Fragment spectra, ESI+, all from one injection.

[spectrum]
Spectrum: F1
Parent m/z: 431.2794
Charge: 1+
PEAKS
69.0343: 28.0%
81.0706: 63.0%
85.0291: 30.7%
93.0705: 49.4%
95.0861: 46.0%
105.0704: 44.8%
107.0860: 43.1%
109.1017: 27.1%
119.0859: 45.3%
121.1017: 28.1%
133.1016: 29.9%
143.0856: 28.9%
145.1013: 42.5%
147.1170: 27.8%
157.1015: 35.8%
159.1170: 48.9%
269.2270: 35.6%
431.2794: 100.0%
The ion is C26H39O5+. Estimated probability 0.98. Collision energy 27.5.

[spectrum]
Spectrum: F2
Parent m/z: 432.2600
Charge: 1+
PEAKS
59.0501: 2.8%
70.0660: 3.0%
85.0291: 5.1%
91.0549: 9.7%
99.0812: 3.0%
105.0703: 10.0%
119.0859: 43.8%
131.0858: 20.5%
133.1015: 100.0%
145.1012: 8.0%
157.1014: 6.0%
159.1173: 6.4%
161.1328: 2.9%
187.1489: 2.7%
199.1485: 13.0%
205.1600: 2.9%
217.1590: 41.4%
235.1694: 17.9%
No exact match. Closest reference: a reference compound, CC(=O)CCC1=C(C)C(OC2OC(CO)C(O)C(O)C2O)C(O)CC1(C)C ([M+NH4]+ 406.2435), shifted by +26.0157 (+C2H2). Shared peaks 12, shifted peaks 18. Ion C21H38NO8+, neutral C21H34O8. Treat the relationship as a lead only. Collision energy 27.5.

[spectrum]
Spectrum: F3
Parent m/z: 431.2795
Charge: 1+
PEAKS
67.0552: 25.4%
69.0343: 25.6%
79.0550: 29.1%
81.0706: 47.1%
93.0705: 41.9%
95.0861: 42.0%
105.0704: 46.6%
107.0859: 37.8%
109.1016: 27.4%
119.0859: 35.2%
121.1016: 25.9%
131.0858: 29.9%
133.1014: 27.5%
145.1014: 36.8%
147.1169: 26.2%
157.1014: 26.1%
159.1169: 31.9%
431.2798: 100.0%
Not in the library, but it fragments like Bufalin (CC12CCC(O)CC1CCC1C2CCC2(C)C(c3ccc(=O)oc3)CCC12O) offset by +44.0262 = +C2H4O. (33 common, 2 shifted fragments) So [M+H]+ of C26H38O5. The link is tentative. Collision energy 27.5.

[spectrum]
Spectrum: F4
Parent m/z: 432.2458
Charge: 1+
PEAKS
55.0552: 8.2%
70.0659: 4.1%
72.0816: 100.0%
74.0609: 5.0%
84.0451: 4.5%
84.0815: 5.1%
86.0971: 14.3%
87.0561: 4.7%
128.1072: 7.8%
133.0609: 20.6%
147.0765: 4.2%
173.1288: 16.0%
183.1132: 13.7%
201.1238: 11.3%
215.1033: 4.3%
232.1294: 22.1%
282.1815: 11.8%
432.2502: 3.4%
Ion C18H34N5O7+, likely [M+H]+ of C18H33N5O7; structure open. Estimated probability 0.97. Collision energy 27.5.

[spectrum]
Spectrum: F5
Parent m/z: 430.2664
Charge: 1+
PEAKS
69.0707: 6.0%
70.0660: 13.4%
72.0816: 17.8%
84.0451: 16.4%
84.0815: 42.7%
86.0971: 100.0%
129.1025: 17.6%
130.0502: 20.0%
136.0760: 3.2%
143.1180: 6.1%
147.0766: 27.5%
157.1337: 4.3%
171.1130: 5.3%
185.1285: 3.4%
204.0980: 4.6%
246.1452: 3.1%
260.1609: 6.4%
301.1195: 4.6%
Ion C19H36N5O6+, likely [M+H]+ of C19H35N5O6; structure open. Estimated probability 0.96. Collision energy 27.5.

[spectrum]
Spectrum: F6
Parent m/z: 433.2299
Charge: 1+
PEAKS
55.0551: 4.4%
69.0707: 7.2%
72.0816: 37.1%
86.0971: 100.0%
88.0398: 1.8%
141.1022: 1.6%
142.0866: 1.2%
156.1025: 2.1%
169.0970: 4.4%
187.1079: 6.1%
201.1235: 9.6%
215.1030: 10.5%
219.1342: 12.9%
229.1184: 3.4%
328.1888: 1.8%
Ion C18H33N4O8+, likely [M+H]+ of C18H32N4O8; structure open. Estimated probability 0.97. Collision energy 27.5.
Chance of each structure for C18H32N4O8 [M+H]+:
CCC(C)C(NC(=O)C(NC(=O)C(N)CC(=O)O)C(C)C)C(=O)NC(CO)C(=O)O (in silico): 6%
CC(C)CC(NC(=O)C(NC(=O)C(N)CC(=O)O)C(C)C)C(=O)NC(CO)C(=O)O (in silico): 4%
not listed: 90%

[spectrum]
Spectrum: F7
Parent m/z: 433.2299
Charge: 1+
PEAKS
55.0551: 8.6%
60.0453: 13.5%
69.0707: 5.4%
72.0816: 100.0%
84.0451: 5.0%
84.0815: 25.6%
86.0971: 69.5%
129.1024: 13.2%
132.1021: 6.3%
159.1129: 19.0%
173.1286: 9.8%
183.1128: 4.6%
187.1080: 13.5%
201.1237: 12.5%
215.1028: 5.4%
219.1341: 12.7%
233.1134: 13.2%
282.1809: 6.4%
Ion C18H33N4O8+, likely [M+H]+ of C18H32N4O8; structure open. Estimated probability 0.95. Collision energy 27.5.

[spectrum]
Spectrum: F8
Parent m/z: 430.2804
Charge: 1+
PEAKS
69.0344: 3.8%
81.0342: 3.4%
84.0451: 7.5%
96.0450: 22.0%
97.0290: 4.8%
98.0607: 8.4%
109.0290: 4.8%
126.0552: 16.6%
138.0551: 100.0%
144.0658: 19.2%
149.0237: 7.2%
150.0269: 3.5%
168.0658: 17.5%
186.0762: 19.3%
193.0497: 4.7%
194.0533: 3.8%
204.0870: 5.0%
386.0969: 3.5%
The ion is C22H40NO7+. Estimated probability 0.99. Collision energy 27.5.
Chance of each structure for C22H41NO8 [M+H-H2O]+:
CCCCCCCCCCCC(O)CC(=O)OC1C(O)C(CO)OC(O)C1NC(C)=O: 9%
not listed: 91%

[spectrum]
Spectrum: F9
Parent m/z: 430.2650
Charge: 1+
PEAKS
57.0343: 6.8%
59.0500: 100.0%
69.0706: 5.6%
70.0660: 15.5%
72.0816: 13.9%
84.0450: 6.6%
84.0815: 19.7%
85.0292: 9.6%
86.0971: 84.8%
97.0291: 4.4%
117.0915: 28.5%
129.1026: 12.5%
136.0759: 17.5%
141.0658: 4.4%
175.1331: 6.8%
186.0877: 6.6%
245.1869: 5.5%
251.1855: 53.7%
The ion is C18H40NO10+. Estimated probability 0.99. Collision energy 27.5.

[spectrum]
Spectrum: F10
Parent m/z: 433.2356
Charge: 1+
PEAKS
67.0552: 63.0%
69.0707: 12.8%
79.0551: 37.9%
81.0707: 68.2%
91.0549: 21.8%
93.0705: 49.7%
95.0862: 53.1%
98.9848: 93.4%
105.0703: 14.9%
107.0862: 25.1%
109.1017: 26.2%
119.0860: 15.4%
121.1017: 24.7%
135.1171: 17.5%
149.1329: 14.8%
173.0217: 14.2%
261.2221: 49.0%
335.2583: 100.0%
Ion C21H38O7P+, likely [M+H]+ of C21H37O7P; structure open. Estimated probability 0.92. Collision energy 27.5.

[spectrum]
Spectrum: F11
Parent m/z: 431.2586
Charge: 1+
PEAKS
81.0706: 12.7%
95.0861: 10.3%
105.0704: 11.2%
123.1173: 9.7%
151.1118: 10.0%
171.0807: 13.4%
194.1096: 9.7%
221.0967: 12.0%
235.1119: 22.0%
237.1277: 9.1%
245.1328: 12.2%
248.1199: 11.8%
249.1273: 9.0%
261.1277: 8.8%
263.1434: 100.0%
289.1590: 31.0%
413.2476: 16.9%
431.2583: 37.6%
Best ion formula, uncertain: C29H35O3+. Estimated probability 0.83. Collision energy 27.5.

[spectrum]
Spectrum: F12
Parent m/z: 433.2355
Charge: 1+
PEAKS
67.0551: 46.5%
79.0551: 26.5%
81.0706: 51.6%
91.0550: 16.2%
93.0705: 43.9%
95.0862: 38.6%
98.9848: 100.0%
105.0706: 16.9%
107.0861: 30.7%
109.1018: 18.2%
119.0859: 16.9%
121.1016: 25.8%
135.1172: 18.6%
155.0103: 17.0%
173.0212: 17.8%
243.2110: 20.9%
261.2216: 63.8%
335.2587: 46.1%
Ion C21H38O7P+, likely [M+H]+ of C21H37O7P; structure open. Class: Glycerophospholipids. Estimated probability 0.92. Collision energy 27.5.

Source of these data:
Species named by the depositors: Lycium chinense
Mass spectrometer: Q Exactive
Data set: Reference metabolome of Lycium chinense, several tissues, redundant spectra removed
